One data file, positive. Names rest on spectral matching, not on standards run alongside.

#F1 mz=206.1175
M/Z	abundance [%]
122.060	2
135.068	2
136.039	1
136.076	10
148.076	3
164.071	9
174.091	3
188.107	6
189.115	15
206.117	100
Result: Fragment formulas: 188.107 C12H14NO+, 164.071 C9H10NO2+, 136.076 C8H10NO+. Ion formula C12H16NO2+; adduct and structure open. tR 575 s.

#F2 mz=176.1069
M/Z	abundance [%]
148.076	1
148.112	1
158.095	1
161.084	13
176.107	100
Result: Assigned ions: 158.095 C11H12N+, 148.112 C10H14N+. Ion C11H14NO+, likely [M+H]+ of C11H13NO; structure open. tR 577 s.
Possible structures (probability): P-Dimethylaminocinnamaldehyde, CN(C)c1ccc(C=CC=O)cc1 as [M+H]+ (5%) | Methedrone, CNC(C)C(=O)c1ccc(OC)cc1 as [M+H-H2O]+ (5%) | something else (90%)

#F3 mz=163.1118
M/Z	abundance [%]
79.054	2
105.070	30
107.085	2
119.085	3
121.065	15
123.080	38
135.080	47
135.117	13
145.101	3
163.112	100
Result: Ion formula C11H15O+; adduct and structure open. tR 582 s.

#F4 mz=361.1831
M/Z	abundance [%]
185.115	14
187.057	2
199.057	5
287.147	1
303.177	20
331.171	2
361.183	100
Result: Fragment formulas: 303.177 C13H28NaO6+, 185.115 C8H18NaO3+. Ion C15H30NaO8+, likely [M+Na]+ of C15H30O8; structure open. tR 590 s.

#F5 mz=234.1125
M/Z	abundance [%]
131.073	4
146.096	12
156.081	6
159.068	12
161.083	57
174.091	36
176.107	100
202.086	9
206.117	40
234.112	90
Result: Ion formula C13H16NO3+; adduct and structure open. tR 597 s.

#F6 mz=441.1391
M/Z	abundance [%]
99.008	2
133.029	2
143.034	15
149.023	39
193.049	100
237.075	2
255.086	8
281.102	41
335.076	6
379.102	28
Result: Ion formula C20H25O11+; adduct and structure open. tR 606 s.

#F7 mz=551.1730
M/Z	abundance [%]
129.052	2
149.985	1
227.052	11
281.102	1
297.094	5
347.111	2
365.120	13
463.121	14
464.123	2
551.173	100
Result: Fragments: 463.121 C20H24NaO11+, 365.120 C16H22NaO8+, 227.052 C8H12NaO6+. Ion C24H32NaO13+, likely [M+Na]+ of C24H32O13; structure open. tR 612 s.

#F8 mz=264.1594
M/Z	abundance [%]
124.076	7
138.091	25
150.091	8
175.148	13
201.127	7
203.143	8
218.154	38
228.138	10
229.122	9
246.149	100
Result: Peaks explained: 246.149 C15H20NO2+, 218.154 C14H20NO+. Ion C15H22NO3+, likely [M+H]+ of C15H21NO3; structure open. tR 622 s.

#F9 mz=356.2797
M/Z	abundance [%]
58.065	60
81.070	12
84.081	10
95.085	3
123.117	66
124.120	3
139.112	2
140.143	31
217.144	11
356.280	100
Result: Ion formula C20H38NO4+; adduct and structure open. Likely class: Fatty Acyls. tR 633 s.

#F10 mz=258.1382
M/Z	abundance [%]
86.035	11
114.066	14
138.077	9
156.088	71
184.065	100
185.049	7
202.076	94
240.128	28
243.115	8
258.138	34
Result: Neutral formula C10H19N5OS ([M+H]+); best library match Terbutrynesulfoxide, SMILES CCNc1nc(NC(C)(C)C)nc(S(C)=O)n1. tR 638 s.

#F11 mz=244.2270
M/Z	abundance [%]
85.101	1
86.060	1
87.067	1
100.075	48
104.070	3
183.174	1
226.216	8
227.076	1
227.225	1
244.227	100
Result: Ion C14H30NO2+, likely [M+H]+ of C14H29NO2; structure open. tR 639 s.

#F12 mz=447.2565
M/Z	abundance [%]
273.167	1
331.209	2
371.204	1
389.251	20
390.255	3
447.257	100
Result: Ion C20H40NaO9+, likely [M+Na]+ of C20H40O9; structure open. Likely class: Carboxylic acids and derivatives. tR 646 s.
Possible structures for C20H40O9 [M+Na]+ (probability): CC(O)COC(C)COC(C)COC(C)COC(C)COC(C)COCC(=O)O (in silico) (13%) | CC(CO)OCC(C)OCC(C)OCC(C)OCC(C)OCC(C)OCC(=O)O (in silico) (5%) | O=C(O)COCCCOCCCOCCCOCCCOCCCOCCCO (in silico) (3%) | something else (79%)

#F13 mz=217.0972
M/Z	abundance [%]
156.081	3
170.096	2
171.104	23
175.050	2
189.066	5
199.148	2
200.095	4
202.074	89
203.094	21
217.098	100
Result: Ion C12H13N2O2+, likely [M+H]+ of C12H12N2O2; structure open. tR 660 s.

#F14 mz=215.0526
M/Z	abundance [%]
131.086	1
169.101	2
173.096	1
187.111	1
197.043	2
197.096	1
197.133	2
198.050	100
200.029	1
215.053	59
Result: Ion formula C13H11OS+; adduct and structure open. tR 664 s.
Possible structures for C13H10OS [M+H]+ (probability): 9H-thioxanthene 10-oxide, O=S1c2ccccc2Cc2ccccc21 (18%) | 1-methyldibenzothiophene 5-oxide, Cc1cccc2c1-c1ccccc1S2=O (9%) | 2-methyldibenzothiophene 5-oxide, Cc1ccc2c(c1)-c1ccccc1S2=O (8%) | something else (65%)

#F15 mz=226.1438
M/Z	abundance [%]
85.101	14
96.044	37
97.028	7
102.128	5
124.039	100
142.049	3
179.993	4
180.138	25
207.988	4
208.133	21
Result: Peaks explained: 208.133 C12H18NO2+, 180.138 C11H18NO+, 124.039 C6H6NO2+, 96.044 C5H6NO+. Ion C12H20NO3+, likely [M+H]+ of C12H19NO3; structure open. tR 665 s.

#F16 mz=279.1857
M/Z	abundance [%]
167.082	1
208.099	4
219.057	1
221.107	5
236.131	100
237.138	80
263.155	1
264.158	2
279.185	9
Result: Fragment formulas: 237.138 C16H17N2+, 221.107 C15H13N2+. Ion C19H23N2+, likely [M+H]+ of C19H22N2; structure open. tR 667 s.
Possible structures for C19H22N2 [M+H]+ (probability): CCN(c1ccc(-c2cc3ccccc3[nH]2)cc1)C(C)C (in silico) (10%) | something else (90%)

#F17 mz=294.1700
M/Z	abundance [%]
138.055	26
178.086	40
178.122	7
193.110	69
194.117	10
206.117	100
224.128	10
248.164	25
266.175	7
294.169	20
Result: Assigned ions: 206.117 C12H16NO2+, 178.086 C10H12NO2+, 138.055 C7H8NO2+. Ion formula C16H24NO4+; adduct and structure open. tR 676 s.

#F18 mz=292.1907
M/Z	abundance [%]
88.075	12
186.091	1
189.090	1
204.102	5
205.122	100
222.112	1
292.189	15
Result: Main product ions: 205.122 C13H17O2+, 204.102 C12H14NO2+, 88.075 C4H10NO+. Ion C17H26NO3+, likely [M+H]+ of C17H25NO3; structure open. tR 692 s.

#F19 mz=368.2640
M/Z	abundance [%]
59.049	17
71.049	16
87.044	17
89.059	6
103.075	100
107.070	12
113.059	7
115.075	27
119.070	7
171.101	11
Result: Main product ions: 115.075 C6H11O2+, 103.075 C5H11O2+, 59.049 C3H7O+. Ion C17H38NO7+, likely [M+NH4]+ of C17H34O7; structure open. Likely class: Organooxygen compounds. tR 701 s.

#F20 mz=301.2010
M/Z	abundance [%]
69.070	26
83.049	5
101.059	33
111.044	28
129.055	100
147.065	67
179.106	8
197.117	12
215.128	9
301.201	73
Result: Fragment formulas: 197.117 C11H17O3+, 147.065 C6H11O4+, 129.055 C6H9O3+, 111.044 C6H7O2+, 101.059 C5H9O2+, 69.070 C5H9+. Ion formula C16H29O5+; adduct and structure open. tR 710 s.

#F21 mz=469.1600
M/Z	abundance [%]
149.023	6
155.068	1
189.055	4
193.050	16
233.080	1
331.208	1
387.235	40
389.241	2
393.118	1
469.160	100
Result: Not annotated. tR 722 s.

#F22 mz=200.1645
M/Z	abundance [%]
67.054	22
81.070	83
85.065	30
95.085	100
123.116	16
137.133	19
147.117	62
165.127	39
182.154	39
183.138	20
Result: Ion formula C11H22NO2+; adduct and structure open. tR 728 s.

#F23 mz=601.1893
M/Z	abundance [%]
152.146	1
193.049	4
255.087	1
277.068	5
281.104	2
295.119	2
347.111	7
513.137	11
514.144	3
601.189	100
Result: Ion C28H34NaO13+, likely [M+Na]+ of C28H34O13; structure open. tR 729 s.
Possible structures for C28H34O13 [M+Na]+ (probability): O=C(OCCOCCO)c1ccccc1C(=O)OCCOCCOC(=O)c1ccccc1C(=O)OCCOCCO (28%) | O=C(OCCOCCO)c1ccc(C(=O)OCCOCCOC(=O)c2ccc(C(=O)OCCOCCO)cc2)cc1 (in silico) (13%) | something else (59%)

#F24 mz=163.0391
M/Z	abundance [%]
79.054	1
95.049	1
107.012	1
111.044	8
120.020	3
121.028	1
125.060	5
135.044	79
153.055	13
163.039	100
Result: Ion formula C9H7O3+; adduct and structure open. tR 730 s.

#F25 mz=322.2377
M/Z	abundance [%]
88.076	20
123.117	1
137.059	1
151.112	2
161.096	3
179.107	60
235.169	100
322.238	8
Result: Peaks explained: 235.169 C15H23O2+, 179.107 C11H15O2+, 88.076 C4H10NO+. Ion C19H32NO3+, likely [M+H]+ of C19H31NO3; structure open. tR 742 s.
Possible structures for C19H31NO3 [M+H]+ (probability): CC(C)(C)c1cc(CN2CCOCC2)c(O)c(C(C)(C)C)c1O (in silico) (14%) | CC(C)(C)CC(C)(C)c1cc(O)c(O)c(CN2CCOCC2)c1 (10%) | CCCCCC(C)(C)c1cc(O)c(O)c(CN2CCOCC2)c1 (4%) | CC(C)(C)c1cc(CN2CCOCC2)cc(C(C)(C)CO)c1O (in silico) (4%) | something else (68%)

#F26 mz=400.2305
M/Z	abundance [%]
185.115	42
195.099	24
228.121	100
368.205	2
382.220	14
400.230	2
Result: Ion C18H35NNaO7+, likely [M+Na]+ of C18H35NO7; structure open. tR 755 s.

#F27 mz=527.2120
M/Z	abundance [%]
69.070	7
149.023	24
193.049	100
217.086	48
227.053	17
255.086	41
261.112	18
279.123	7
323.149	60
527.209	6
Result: Ion formula C25H35O12+; adduct and structure open. This ion alone may not settle the call. tR 759 s.

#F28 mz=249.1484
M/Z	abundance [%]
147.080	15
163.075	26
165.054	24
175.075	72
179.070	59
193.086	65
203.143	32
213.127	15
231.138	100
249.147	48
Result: Ion C15H21O3+, likely [M+H]+ of C15H20O3; structure open. tR 764 s.

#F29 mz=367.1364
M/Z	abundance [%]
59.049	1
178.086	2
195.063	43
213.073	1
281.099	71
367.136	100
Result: Ion formula C16H24NaO8+; adduct and structure open. tR 766 s.

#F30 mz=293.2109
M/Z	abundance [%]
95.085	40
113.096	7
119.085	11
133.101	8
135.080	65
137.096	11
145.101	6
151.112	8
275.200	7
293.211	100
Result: Ion formula C18H29O3+; adduct and structure open. tR 770 s.

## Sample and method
Source given for the study: environmental samples
Acquired on: Q Exactive
Preparation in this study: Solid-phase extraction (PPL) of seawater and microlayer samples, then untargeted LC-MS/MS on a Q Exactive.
Setting: seaspray mesocosm
Extract: solid-phase extraction (PPL)
Material: filter
Title: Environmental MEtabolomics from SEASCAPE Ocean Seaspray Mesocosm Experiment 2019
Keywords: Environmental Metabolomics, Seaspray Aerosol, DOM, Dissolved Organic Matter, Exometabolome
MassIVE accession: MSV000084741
